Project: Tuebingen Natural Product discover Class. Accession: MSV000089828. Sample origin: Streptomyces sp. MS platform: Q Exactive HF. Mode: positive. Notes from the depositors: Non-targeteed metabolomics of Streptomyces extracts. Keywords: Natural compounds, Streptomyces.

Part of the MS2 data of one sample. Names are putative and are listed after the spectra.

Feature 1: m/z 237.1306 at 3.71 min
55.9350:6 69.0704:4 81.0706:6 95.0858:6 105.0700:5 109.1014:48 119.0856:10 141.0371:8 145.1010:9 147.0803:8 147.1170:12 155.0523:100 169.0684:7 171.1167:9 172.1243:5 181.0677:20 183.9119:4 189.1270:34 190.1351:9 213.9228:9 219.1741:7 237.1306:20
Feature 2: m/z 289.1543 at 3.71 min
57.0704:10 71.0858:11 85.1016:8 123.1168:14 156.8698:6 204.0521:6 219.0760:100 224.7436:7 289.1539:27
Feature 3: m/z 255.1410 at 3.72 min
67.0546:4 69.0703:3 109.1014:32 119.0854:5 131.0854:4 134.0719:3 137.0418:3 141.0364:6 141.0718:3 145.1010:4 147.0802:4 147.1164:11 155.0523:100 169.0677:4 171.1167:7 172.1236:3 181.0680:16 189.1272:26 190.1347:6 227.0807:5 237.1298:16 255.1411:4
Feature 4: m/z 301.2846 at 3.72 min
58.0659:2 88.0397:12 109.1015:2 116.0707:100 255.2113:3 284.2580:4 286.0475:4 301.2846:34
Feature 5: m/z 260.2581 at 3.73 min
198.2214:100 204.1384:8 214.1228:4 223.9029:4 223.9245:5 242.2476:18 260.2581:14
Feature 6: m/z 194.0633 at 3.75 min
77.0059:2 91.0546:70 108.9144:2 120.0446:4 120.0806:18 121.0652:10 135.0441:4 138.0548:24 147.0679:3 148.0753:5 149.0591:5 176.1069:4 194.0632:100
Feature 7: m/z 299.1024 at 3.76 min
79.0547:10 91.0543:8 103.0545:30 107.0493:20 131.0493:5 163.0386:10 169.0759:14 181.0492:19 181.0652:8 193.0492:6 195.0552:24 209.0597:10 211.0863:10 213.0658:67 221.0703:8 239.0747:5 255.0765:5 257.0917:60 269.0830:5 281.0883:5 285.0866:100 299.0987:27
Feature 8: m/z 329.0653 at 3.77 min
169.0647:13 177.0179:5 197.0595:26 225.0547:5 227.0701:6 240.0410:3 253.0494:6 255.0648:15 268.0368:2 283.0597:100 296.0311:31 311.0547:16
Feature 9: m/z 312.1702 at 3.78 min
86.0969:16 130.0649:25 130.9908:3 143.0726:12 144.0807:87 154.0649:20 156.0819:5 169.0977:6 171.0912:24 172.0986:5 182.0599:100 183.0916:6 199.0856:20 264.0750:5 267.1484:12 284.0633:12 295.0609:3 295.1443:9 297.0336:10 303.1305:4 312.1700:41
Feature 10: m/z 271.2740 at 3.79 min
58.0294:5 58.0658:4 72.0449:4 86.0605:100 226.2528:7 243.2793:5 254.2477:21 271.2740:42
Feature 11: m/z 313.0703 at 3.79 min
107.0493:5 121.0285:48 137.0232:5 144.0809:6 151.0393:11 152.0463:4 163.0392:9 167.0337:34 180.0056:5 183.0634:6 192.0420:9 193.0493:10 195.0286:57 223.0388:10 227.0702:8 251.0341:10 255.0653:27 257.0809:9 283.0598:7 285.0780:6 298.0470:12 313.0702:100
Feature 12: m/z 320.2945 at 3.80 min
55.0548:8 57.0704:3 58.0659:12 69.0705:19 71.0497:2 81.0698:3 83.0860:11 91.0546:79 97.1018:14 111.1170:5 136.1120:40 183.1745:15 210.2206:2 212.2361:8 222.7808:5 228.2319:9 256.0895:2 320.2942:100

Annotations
1 (237.1306): The ion is C14H21OS+.
Peak assignments: 69.0704 = C5H9+ loss of C9H12OS; 81.0706 = C6H9+ loss of C8H12OS; 95.0858 = C7H11+ loss of C7H10OS; 105.0700 = C8H9+ loss of C6H12OS; 109.1014 = C8H13+ loss of C6H8OS; 119.0856 = C9H11+ loss of C5H10OS; 141.0371 = C7H9OS+ loss of C7H12; 145.1010 = C11H13+ loss of C3H8OS; 147.0803 = C10H11O+ loss of C4H10S; 147.1170 = C11H15+ loss of C3H6OS; 155.0523 = C8H11OS+ loss of C6H10; 169.0684 = C9H13OS+ loss of C5H8; 171.1167 = C13H15+ loss of CH6OS; 181.0677 = C10H13OS+ loss of C4H8; 189.1270 = C13H17O+ loss of CH4S; 237.1306 = C14H21OS+ (precursor)
2 (289.1543): Tentative composition C16H21N2O3+.
Peak assignments: 57.0704 = C4H9+; 71.0858 = C5H11+; 85.1016 = C6H13+; 123.1168 = C9H15+ loss of C7H6N2O3; 219.0760 = C11H11N2O3+ loss of C5H10; 289.1539 = C16H21N2O3+ (precursor)
3 (255.1410): The ion is C14H23O2S+.
Peak assignments: 109.1014 = C8H13+ loss of C6H10O2S; 119.0854 = C9H11+ loss of C5H12O2S; 141.0364 = C7H9OS+ loss of C7H14O; 147.0802 = C10H11O+ loss of C4H12OS; 147.1164 = C11H15+ loss of C3H8O2S; 155.0523 = C8H11OS+ loss of C6H12O; 169.0677 = C9H13OS+ loss of C5H10O; 171.1167 = C13H15+ loss of CH8O2S; 181.0680 = C10H13OS+ loss of C4H10O; 189.1272 = C13H17O+ loss of CH6OS; 255.1411 = C14H23O2S+ (precursor)
4 (301.2846): The ion is C17H37N2O2+.
Chance of each structure for C17H36N2O2 [M+H]+: 0.13 dodecyl 2-(3-aminopropylamino)acetate, CCCCCCCCCCCCOC(=O)CNCCCN; 0.87 none of these
Peak assignments: 88.0397 = C3H6NO2+; 116.0707 = C5H10NO2+ loss of C12H27N; 301.2846 = C17H37N2O2+ (precursor)
5 (260.2581): Likely formula C15H33NO2 ([M+H]+, ion C15H34NO2+).
Peak assignments: 198.2214 = C13H28N+ loss of C2H6O2; 242.2476 = C15H32NO+ loss of H2O; 260.2581 = C15H34NO2+ (precursor)
6 (194.0633): The ion is C10H12NOS+.
Peak assignments: 91.0546 = C7H7+ loss of C3H5NOS; 120.0446 = C7H6NO+ loss of C3H6S; 120.0806 = C8H10N+ loss of C2H2OS; 121.0652 = C8H9O+ loss of C2H3NS; 148.0753 = C9H10NO+ loss of CH2S; 194.0632 = C10H12NOS+ (precursor)
7 (299.1024): Likely formula C16H14N2O4 ([M+H]+, ion C16H15N2O4+).
Peak assignments: 79.0547 = C6H7+; 91.0543 = C7H7+; 103.0545 = C8H7+ loss of C8H8N2O4; 107.0493 = C7H7O+ loss of C9H8N2O3; 131.0493 = C9H7O+ loss of C7H8N2O3; 163.0386 = C9H7O3+ loss of C7H8N2O; 169.0759 = C11H9N2+ loss of C5H6O4; 181.0492 = C9H9O4+ loss of C7H6N2; 181.0652 = C13H9O+ loss of C3H6N2O3; 193.0492 = C10H9O4+ loss of C6H6N2; 195.0552 = C12H7N2O+ loss of C4H8O3; 209.0597 = C14H9O2+ loss of C2H6N2O2; 211.0863 = C13H11N2O+ loss of C3H4O3; 213.0658 = C12H9N2O2+ loss of C4H6O2; 221.0703 = C14H9N2O+ loss of C2H6O3; 255.0765 = C14H11N2O3+ loss of C2H4O; 257.0917 = C14H13N2O3+ loss of C2H2O; 285.0866 = C15H13N2O4+ loss of CH2
8 (329.0653): Likely formula C17H12O7 ([M+H]+, ion C17H13O7+).
Peak assignments: 169.0647 = C12H9O+ loss of C5H4O6; 177.0179 = C9H5O4+ loss of C8H8O3; 197.0595 = C13H9O2+ loss of C4H4O5; 225.0547 = C14H9O3+ loss of C3H4O4; 227.0701 = C14H11O3+ loss of C3H2O4; 253.0494 = C15H9O4+ loss of C2H4O3; 255.0648 = C15H11O4+ loss of C2H2O3; 283.0597 = C16H11O5+ loss of CH2O2; 311.0547 = C17H11O6+ loss of H2O
9 (312.1702): The ion is C18H22N3O2+.
Peak assignments: 86.0969 = C5H12N+; 130.0649 = C9H8N+ loss of C9H14N2O2; 143.0726 = C10H9N+•; 144.0807 = C10H10N+ loss of C8H12N2O2; 154.0649 = C11H8N+ loss of C7H14N2O2; 169.0977 = C8H13N2O2+ loss of C10H9N; 171.0912 = C11H11N2+ loss of C7H11NO2; 182.0599 = C12H8NO+ loss of C6H14N2O; 183.0916 = C12H11N2+ loss of C6H11NO2; 267.1484 = C17H19N2O+ loss of CH3NO; 295.1443 = C18H19N2O2+ loss of NH3; 312.1700 = C18H22N3O2+ (precursor)
10 (271.2740): The ion is C16H35N2O+.
Peak assignments: 58.0294 = C2H4NO+; 72.0449 = C3H6NO+ loss of C13H29N; 86.0605 = C4H8NO+ loss of C12H27N; 226.2528 = C15H32N+ loss of CH3NO; 243.2793 = C15H35N2+ loss of CO; 254.2477 = C16H32NO+ loss of NH3; 271.2740 = C16H35N2O+ (precursor)
11 (313.0703): Likely formula C17H12O6 ([M+H]+, ion C17H13O6+).
Peak assignments: 107.0493 = C7H7O+; 121.0285 = C7H5O2+ loss of C10H8O4; 137.0232 = C7H5O3+ loss of C10H8O3; 151.0393 = C8H7O3+ loss of C9H6O3; 163.0392 = C9H7O3+ loss of C8H6O3; 167.0337 = C8H7O4+ loss of C9H6O2; 192.0420 = C10H8O4+•; 193.0493 = C10H9O4+ loss of C7H4O2; 195.0286 = C9H7O5+ loss of C8H6O; 227.0702 = C14H11O3+ loss of C3H2O3; 255.0653 = C15H11O4+ loss of C2H2O2; 257.0809 = C15H13O4+ loss of C2O2; 283.0598 = C16H11O5+ loss of CH2O; 298.0470 = C16H10O6+•; 313.0702 = C17H13O6+ (precursor)
12 (320.2945): The ion is C21H38NO+. Likely class: Benzene and substituted derivatives.
Peak assignments: 55.0548 = C4H7+; 57.0704 = C4H9+; 58.0659 = C3H8N+; 69.0705 = C5H9+; 83.0860 = C6H11+; 91.0546 = C7H7+; 97.1018 = C7H13+; 111.1170 = C8H15+; 136.1120 = C9H14N+ loss of C12H24O; 183.1745 = C12H23O+ loss of C9H15N; 228.2319 = C14H30NO+ loss of C7H8; 320.2942 = C21H38NO+ (precursor)
